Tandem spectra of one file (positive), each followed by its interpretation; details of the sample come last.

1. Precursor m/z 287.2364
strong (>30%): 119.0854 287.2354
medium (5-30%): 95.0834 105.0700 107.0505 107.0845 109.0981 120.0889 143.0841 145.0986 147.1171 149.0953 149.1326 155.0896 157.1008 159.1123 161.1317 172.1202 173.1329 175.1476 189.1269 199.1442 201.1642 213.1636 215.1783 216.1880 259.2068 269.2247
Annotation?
The ion is C20H31O+. (p = 0.99). Retention 520 s.
Peaks:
- m/z 287.2354 C20H31O+ precursor
- m/z 269.2247 C20H29+ (H2O lost)
- m/z 259.2068 C18H27O+ (C2H4 lost)
- m/z 215.1783 C16H23+ (C4H8O lost)
- m/z 213.1636 C16H21+ (C4H10O lost)
- m/z 201.1642 C15H21+ (C5H10O lost)
- m/z 189.1269 C13H17O+ (C7H14 lost)
- m/z 175.1476 C13H19+
- m/z 173.1329 C13H17+
- m/z 161.1317 C12H17+
- m/z 157.1008 C12H13+
- m/z 149.1326 C11H17+
- m/z 149.0953 C10H13O+
- m/z 147.1171 C11H15+
- m/z 143.0841 C11H11+
- m/z 119.0854 C9H11+
- m/z 107.0845 C8H11+
- m/z 107.0505 C7H7O+
- m/z 105.0700 C8H9+

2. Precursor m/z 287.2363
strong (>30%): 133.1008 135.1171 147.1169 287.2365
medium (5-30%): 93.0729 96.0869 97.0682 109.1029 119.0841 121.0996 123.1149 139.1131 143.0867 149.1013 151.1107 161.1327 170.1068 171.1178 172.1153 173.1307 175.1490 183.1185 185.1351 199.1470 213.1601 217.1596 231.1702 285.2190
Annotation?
The ion is C20H31O+. Class: Prenol lipids. (p = 0.99). Retention 484 s.
Peaks:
- m/z 287.2365 C20H31O+ precursor
- m/z 217.1596 C15H21O+ (C5H10 lost)
- m/z 199.1470 C15H19+ (C5H12O lost)
- m/z 175.1490 C13H19+
- m/z 173.1307 C13H17+
- m/z 171.1178 C13H15+
- m/z 161.1327 C12H17+
- m/z 151.1107 C10H15O+
- m/z 147.1169 C11H15+
- m/z 143.0867 C11H11+
- m/z 139.1131 C9H15O+
- m/z 135.1171 C10H15+
- m/z 133.1008 C10H13+
- m/z 121.0996 C9H13+
- m/z 119.0841 C9H11+
- m/z 109.1029 C8H13+
Chance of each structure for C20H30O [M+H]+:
- 14-Oxo-3,7,18-dolabellatriene, C=C(C)C1CC(=O)C2(C)CC=C(C)CCC=C(C)CCC12: 0.06
- CC(C=CC1=C(C)CCCC1(C)C)=CC=CC=C(C)CO: 0.05
- not listed: 0.89

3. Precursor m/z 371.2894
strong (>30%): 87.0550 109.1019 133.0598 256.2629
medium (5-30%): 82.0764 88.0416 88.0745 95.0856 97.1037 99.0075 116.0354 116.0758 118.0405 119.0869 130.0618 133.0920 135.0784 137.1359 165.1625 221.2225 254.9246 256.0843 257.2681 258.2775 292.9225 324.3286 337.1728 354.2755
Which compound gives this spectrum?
The ion is C20H39N2O4+. (p = 0.99). Retention 417 s.
Peaks:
- m/z 258.2775 C16H36NO+
- m/z 256.2629 C16H34NO+
- m/z 165.1625 C12H21+
- m/z 135.0784 C4H11N2O3+
- m/z 133.0598 C4H9N2O3+
- m/z 119.0869 C9H11+
- m/z 116.0354 C4H6NO3+
- m/z 109.1019 C8H13+
- m/z 99.0075 C4H3O3+
- m/z 95.0856 C7H11+
- m/z 88.0745 C4H10NO+
- m/z 87.0550 C3H7N2O+

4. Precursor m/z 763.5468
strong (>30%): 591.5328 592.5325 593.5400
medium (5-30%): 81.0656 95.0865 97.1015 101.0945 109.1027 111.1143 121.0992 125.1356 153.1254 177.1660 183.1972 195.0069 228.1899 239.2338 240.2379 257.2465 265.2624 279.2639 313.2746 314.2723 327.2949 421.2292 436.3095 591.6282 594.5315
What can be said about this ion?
C41H80O10P+; most likely C41H79O10P as [M+H]+. No structure assigned. Class: Glycerophospholipids. (p = 0.91). Retention 532 s.
Peaks:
- m/z 313.2746 C19H37O3+
- m/z 257.2465 C16H33O2+
- m/z 177.1660 C13H21+
- m/z 109.1027 C8H13+
- m/z 101.0945 C6H13O+
- m/z 97.1015 C7H13+
- m/z 95.0865 C7H11+

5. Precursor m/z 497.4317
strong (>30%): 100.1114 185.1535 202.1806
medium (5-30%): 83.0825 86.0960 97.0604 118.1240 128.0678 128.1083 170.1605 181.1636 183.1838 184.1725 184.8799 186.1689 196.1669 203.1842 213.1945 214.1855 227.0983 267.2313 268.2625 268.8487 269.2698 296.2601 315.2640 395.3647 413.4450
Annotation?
C29H57N2O4+; most likely C29H56N2O4 as [M+H]+. No structure assigned. (p = 0.93). Retention 521 s.
Peaks:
- m/z 413.4450 C26H57N2O+ (C3O3 lost)
- m/z 395.3647 C24H47N2O2+
- m/z 315.2640 C17H35N2O3+
- m/z 296.2601 C18H34NO2+
- m/z 268.2625 C17H34NO+
- m/z 267.2313 C17H31O2+
- m/z 213.1945 C12H25N2O+
- m/z 202.1806 C11H24NO2+
- m/z 185.1535 C11H21O2+
- m/z 183.1838 C11H23N2+
- m/z 128.1083 C7H14NO+
- m/z 118.1240 C6H16NO+
- m/z 100.1114 C6H14N+
- m/z 86.0960 C5H12N+

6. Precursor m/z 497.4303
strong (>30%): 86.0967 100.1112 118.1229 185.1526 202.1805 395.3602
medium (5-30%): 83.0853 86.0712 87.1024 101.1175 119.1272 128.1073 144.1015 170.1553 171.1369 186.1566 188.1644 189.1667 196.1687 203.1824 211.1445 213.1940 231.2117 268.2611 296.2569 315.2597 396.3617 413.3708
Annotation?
C29H57N2O4+; most likely C29H56N2O4 as [M+H]+. No structure assigned. (p = 0.95). Retention 524 s.
Peaks:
- m/z 413.3708 C24H49N2O3+ (C5H8O lost)
- m/z 395.3602 C24H47N2O2+
- m/z 296.2569 C18H34NO2+
- m/z 268.2611 C17H34NO+
- m/z 231.2117 C17H27+
- m/z 213.1940 C12H25N2O+
- m/z 211.1445 C11H19N2O2+
- m/z 202.1805 C11H24NO2+
- m/z 196.1687 C12H22NO+
- m/z 188.1644 C10H22NO2+
- m/z 185.1526 C11H21O2+
- m/z 171.1369 C10H19O2+
- m/z 170.1553 C10H20NO+
- m/z 144.1015 C7H14NO2+
- m/z 128.1073 C7H14NO+
- m/z 118.1229 C6H16NO+
- m/z 100.1112 C6H14N+
- m/z 86.0967 C5H12N+
- m/z 83.0853 C6H11+

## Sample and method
Source given for the study: environmental samples
Acquired on: maXis
Preparation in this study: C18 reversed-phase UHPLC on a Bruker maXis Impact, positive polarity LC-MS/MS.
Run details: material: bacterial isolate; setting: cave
Dataset: Cave Bacteria Metabolic Profiling
MassIVE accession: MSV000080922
